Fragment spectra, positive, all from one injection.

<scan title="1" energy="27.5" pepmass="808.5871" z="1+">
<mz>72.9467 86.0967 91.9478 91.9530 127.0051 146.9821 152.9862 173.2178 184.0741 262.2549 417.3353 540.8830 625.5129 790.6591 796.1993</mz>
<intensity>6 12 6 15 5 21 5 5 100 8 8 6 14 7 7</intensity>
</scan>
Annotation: Ion C46H83NO8P+, likely [M+H]+ of C46H82NO8P; structure open. Confidence 0.96. Observed at 15.6 min.
Fragment ions: m/z 86.0967 C5H12N+; m/z 184.0741 C5H15NO4P+; m/z 262.2549 C18H32N+; m/z 417.3353 C27H45O3+

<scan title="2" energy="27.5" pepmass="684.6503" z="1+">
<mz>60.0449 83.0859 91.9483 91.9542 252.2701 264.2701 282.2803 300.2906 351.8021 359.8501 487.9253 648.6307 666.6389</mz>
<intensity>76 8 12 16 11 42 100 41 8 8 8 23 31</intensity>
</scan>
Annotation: Ion formula C42H86NO5+; adduct and structure open. Confidence 1.00. Observed at 16.0 min.
Fragment ions: m/z 60.0449 C2H6NO+; m/z 83.0859 C6H11+; m/z 252.2701 C17H34N+; m/z 264.2701 C18H34N+; m/z 282.2803 C18H36NO+; m/z 300.2906 C18H38NO2+; m/z 648.6307 C42H82NO3+; m/z 666.6389 C42H84NO4+

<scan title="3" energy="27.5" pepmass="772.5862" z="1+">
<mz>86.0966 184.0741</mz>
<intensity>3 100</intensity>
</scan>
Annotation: Ion C43H83NO8P+, likely [M+H]+ of C43H82NO8P; structure open. Confidence 0.96. Observed at 10.0 min.
Fragment ions: m/z 184.0741 C5H15NO4P+

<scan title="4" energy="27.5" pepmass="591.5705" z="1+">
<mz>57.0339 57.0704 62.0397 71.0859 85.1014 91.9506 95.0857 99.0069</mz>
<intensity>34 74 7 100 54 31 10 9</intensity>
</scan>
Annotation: C39H75O3+ fits the precursor and fragments; [M+H]+ of C39H74O3. Structure not assigned. Observed at 15.0 min.
Fragment ions: m/z 57.0339 C3H5O+; m/z 57.0704 C4H9+; m/z 71.0859 C5H11+; m/z 85.1014 C6H13+; m/z 95.0857 C7H11+; m/z 99.0069 C4H3O3+

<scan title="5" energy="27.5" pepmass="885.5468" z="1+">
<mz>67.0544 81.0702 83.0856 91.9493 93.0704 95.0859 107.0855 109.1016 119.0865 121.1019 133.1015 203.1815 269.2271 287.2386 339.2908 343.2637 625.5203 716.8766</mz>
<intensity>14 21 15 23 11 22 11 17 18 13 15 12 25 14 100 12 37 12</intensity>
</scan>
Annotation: Ion C47H82O13P+, likely [M+H]+ of C47H81O13P; structure open. Class: Glycerophospholipids. Confidence 0.92. Observed at 8.1 min.
Fragment ions: m/z 67.0544 C5H7+; m/z 81.0702 C6H9+; m/z 83.0856 C6H11+; m/z 93.0704 C7H9+; m/z 95.0859 C7H11+; m/z 107.0855 C8H11+; m/z 109.1016 C8H13+; m/z 119.0865 C9H11+; m/z 121.1019 C9H13+; m/z 133.1015 C10H13+; m/z 203.1815 C15H23+; m/z 269.2271 C20H29+; m/z 287.2386 C20H31O+; m/z 339.2908 C21H39O3+; m/z 343.2637 C23H35O2+

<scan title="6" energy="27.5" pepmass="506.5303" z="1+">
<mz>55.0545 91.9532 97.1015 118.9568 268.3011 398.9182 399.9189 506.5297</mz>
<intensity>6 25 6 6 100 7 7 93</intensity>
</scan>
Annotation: Ion C34H68NO+, likely [M+H]+ of C34H67NO; structure open. Class: Fatty Acyls. Confidence 0.93. Observed at 14.3 min.
Structure candidates for C34H67NO [M+H]+, most likely first: N-[(Z)-octadec-9-enyl]hexadecanamide, CCCCCCCCC=CCCCCCCCCNC(=O)CCCCCCCCCCCCCCC (50%); something else (50%)
Fragment ions: m/z 55.0545 C4H7+; m/z 97.1015 C7H13+; m/z 268.3011 C18H38N+; m/z 506.5297 precursor

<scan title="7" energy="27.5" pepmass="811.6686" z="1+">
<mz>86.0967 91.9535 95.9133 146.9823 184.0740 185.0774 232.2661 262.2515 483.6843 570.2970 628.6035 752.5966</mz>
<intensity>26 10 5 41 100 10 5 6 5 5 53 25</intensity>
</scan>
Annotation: Ion formula C45H93N2NaO6P+; adduct and structure open. Another ion of the same compound would help confirm this. Confidence 0.93. Observed at 15.8 min.
Fragment ions: m/z 86.0967 C5H12N+; m/z 146.9823 C2H5NaO4P+; m/z 262.2515 C16H33NNa+; m/z 752.5966 C42H84NNaO6P+

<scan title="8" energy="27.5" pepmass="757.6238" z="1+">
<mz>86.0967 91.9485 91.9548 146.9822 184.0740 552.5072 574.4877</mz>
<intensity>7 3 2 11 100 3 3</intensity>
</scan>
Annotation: Lipid SM 38:2;O2 (C43H85N2O6P, [M+H]+); chains and positions are not fixed. Confidence 0.95. Observed at 10.6 min.
Fragment ions: m/z 86.0967 C5H12N+; m/z 184.0740 C5H15NO4P+

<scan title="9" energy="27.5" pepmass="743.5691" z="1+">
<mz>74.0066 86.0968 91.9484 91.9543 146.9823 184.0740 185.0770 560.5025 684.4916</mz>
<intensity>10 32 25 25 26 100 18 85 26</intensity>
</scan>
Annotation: Ion formula C39H81N2NaO7P+; adduct and structure open. Confidence 0.95. Observed at 7.7 min.
Fragment ions: m/z 86.0968 C5H12N+; m/z 146.9823 C2H5NaO4P+; m/z 684.4916 C36H72NNaO7P+

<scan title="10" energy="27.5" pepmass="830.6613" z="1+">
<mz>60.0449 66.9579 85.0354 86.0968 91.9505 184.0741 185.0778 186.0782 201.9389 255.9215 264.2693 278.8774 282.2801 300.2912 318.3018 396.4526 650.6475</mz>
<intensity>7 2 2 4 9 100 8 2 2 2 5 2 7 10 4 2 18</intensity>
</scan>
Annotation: Lipid PC 39:1 (C47H92NO8P, [M+H]+); chains and positions are not fixed. Confidence 0.94. Observed at 16.2 min.
Fragment ions: m/z 60.0449 C2H6NO+; m/z 86.0968 C5H12N+; m/z 184.0741 C5H15NO4P+; m/z 264.2693 C18H34N+; m/z 282.2801 C18H36NO+; m/z 300.2912 C18H38NO2+; m/z 318.3018 C18H40NO3+; m/z 650.6475 C42H84NO3+

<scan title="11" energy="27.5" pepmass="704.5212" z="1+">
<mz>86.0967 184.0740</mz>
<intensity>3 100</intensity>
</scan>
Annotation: Ion formula C38H75NO8P+; adduct and structure open. Class: Glycerophospholipids. Confidence 0.98. Observed at 7.5 min.
Fragment ions: m/z 184.0740 C5H15NO4P+

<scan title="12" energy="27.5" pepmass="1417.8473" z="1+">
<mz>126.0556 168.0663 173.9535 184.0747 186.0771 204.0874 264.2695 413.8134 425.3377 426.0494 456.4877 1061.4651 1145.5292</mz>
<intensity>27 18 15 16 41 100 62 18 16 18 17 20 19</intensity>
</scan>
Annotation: Ion formula C67H125N4O27+; adduct and structure open. Another ion of the same compound would help confirm this. Confidence 0.95. Observed at 8.8 min.
Fragment ions: m/z 126.0556 C6H8NO2+; m/z 168.0663 C8H10NO3+; m/z 186.0771 C8H12NO4+; m/z 204.0874 C8H14NO5+; m/z 264.2695 C18H34N+; m/z 456.4877 C28H62N3O+; m/z 1061.4651 C46H77O27+

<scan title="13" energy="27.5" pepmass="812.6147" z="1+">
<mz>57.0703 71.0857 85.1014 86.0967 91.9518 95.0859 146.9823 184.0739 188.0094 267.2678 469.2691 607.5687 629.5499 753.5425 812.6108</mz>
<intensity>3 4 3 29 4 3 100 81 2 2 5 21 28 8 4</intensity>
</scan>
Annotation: Lipid PC 36:0 (C44H88NO8P, [M+Na]+); chains and positions are not fixed. Another ion of the same compound would help confirm this. Confidence 0.92. Observed at 15.0 min.
Fragment ions: m/z 86.0967 C5H12N+; m/z 146.9823 C2H5NaO4P+; m/z 469.2691 C23H43NaO6P+; m/z 753.5425 C41H79NaO8P+; m/z 812.6108 precursor

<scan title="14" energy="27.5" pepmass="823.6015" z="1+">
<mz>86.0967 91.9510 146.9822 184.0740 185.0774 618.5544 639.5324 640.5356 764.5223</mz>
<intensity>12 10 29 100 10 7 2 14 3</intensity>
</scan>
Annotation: Ion formula C46H84N2O8P+; adduct and structure open. Another ion of the same compound would help confirm this. Confidence 0.90. Observed at 12.0 min.
Fragment ions: m/z 86.0967 C5H12N+; m/z 184.0740 C5H15NO4P+

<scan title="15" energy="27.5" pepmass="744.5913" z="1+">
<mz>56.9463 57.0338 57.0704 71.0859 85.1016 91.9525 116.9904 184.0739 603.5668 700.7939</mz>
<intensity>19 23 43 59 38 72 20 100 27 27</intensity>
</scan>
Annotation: Ion formula C42H83NO7P+; adduct and structure open. Class: Glycerophospholipids. Confidence 0.98. Observed at 14.5 min.
Fragment ions: m/z 57.0338 C3H5O+; m/z 57.0704 C4H9+; m/z 71.0859 C5H11+; m/z 85.1016 C6H13+; m/z 184.0739 C5H15NO4P+

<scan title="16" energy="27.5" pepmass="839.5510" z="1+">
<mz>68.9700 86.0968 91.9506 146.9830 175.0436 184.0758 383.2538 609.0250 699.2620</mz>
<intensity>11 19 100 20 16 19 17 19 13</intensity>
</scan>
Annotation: No confident match or formula. Observed at 8.3 min.

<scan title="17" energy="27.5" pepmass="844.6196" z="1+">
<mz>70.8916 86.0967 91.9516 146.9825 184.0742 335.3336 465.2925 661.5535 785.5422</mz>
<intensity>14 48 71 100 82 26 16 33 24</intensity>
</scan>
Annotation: Lipid PC O-40:5 (C48H88NO7P, [M+Na]+); chains and positions are not fixed. Confidence 0.90. Observed at 14.4 min.
Fragment ions: m/z 86.0967 C5H12N+; m/z 146.9825 C2H5NaO4P+; m/z 335.3336 C23H43O+

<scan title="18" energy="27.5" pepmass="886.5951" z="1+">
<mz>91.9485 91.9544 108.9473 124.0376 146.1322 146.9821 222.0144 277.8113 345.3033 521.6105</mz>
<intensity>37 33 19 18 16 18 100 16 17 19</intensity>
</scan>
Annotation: Not annotated. Observed at 13.7 min.

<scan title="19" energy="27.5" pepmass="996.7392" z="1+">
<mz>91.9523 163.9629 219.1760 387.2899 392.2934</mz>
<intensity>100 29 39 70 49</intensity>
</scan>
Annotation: Unknown. Observed at 16.1 min.

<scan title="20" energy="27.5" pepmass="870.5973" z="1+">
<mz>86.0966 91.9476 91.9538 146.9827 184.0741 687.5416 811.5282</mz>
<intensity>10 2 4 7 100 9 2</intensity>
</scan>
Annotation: Ion formula C49H86NNaO8P+; adduct and structure open. Class: Glycerophospholipids. Another ion of the same compound would help confirm this. Confidence 0.94. Observed at 11.6 min.
Fragment ions: m/z 86.0966 C5H12N+; m/z 146.9827 C2H5NaO4P+

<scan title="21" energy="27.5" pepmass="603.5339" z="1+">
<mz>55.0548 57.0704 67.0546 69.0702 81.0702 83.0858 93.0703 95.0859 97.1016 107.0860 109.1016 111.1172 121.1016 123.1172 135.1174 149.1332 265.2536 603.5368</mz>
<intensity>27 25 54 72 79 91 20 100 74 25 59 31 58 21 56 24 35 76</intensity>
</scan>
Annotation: Ion C39H71O4+, likely [M+H-H2O]+ of C39H72O5; structure open. Class: Glycerolipids. Confidence 0.97. Observed at 14.7 min.
Fragment ions: m/z 55.0548 C4H7+; m/z 57.0704 C4H9+; m/z 67.0546 C5H7+; m/z 69.0702 C5H9+; m/z 81.0702 C6H9+; m/z 83.0858 C6H11+; m/z 93.0703 C7H9+; m/z 95.0859 C7H11+; m/z 97.1016 C7H13+; m/z 107.0860 C8H11+; m/z 109.1016 C8H13+; m/z 111.1172 C8H15+; m/z 121.1016 C9H13+; m/z 123.1172 C9H15+; m/z 135.1174 C10H15+; m/z 149.1332 C11H17+; m/z 265.2536 C18H33O+; m/z 603.5368 precursor

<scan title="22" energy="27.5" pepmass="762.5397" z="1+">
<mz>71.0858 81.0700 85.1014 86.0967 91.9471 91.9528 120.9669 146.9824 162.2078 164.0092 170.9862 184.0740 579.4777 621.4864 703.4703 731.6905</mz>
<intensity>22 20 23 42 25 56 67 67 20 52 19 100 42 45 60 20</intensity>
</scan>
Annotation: Ion formula C42H78NNaO7P+; adduct and structure open. Class: Glycerophospholipids. Confidence 0.92. Observed at 8.3 min.
Fragment ions: m/z 71.0858 C5H11+; m/z 81.0700 C6H9+; m/z 85.1014 C6H13+; m/z 86.0967 C5H12N+; m/z 146.9824 C2H5NaO4P+; m/z 164.0092 C2H8NNaO4P+; m/z 703.4703 C39H69NaO7P+

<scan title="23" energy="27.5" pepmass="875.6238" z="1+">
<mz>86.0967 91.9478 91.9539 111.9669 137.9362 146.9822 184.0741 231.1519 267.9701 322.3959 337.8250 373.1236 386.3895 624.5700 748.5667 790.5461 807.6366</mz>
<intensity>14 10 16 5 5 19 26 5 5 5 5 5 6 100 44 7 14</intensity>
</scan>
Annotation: No confident match or formula. Observed at 13.4 min.

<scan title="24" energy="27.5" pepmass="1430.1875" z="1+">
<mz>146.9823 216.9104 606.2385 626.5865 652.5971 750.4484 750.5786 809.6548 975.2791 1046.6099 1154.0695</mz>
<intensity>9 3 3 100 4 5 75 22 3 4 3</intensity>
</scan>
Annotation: No confident match or formula. Observed at 15.1 min.

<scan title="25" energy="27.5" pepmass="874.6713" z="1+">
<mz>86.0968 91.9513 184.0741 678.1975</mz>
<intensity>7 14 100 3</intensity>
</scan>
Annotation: Lipid PC O-44:7 (C52H92NO7P, [M+H]+); chains and positions are not fixed. Confidence 0.90. Observed at 15.9 min.
Fragment ions: m/z 86.0968 C5H12N+; m/z 184.0741 C5H15NO4P+

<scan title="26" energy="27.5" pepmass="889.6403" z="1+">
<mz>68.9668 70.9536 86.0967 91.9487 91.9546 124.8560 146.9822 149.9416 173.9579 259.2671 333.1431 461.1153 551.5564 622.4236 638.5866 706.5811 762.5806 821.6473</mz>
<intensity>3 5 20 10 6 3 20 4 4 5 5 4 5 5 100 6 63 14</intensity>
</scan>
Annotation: No annotation. Observed at 13.8 min.

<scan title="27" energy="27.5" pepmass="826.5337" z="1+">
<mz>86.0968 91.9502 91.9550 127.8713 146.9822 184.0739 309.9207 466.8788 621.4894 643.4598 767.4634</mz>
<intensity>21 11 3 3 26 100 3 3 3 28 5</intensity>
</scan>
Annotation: Ion formula C46H78NNaO8P+; adduct and structure open. Class: Glycerophospholipids. Another ion of the same compound would help confirm this. Confidence 0.96. Observed at 7.7 min.
Fragment ions: m/z 86.0968 C5H12N+; m/z 146.9822 C2H5NaO4P+; m/z 767.4634 C43H69NaO8P+

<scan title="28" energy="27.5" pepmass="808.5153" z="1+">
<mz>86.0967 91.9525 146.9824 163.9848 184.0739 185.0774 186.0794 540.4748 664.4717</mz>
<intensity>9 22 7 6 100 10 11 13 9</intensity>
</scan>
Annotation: Lipid PS 38:6 (C44H74NO10P, [M+H]+); chains and positions are not fixed. Confidence 0.92. Observed at 7.2 min.
Fragment ions: m/z 86.0967 C5H12N+; m/z 184.0739 C5H15NO4P+; m/z 664.4717 C38H67NO6P+

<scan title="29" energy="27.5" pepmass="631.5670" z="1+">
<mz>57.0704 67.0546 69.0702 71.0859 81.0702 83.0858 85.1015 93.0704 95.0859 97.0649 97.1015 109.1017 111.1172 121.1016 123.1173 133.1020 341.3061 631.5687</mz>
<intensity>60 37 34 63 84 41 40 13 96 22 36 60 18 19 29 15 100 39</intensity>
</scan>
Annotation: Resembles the [M+H-H2O]+ spectrum of DG 34:1 (m/z 577.5190); the precursor differs by +C4H6. Ion formula C41H75O4+. The scaffold is a hypothesis. Observed at 12.3 min.
Fragment ions: m/z 57.0704 C4H9+; m/z 67.0546 C5H7+; m/z 69.0702 C5H9+; m/z 71.0859 C5H11+; m/z 81.0702 C6H9+; m/z 83.0858 C6H11+; m/z 85.1015 C6H13+; m/z 93.0704 C7H9+; m/z 95.0859 C7H11+; m/z 97.1015 C7H13+; m/z 109.1017 C8H13+; m/z 111.1172 C8H15+; m/z 121.1016 C9H13+; m/z 123.1173 C9H15+; m/z 133.1020 C10H13+; m/z 631.5687 precursor

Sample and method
Instrument: Thermo Q Exactive Orbitrap
Run type: pooled QC
Sample: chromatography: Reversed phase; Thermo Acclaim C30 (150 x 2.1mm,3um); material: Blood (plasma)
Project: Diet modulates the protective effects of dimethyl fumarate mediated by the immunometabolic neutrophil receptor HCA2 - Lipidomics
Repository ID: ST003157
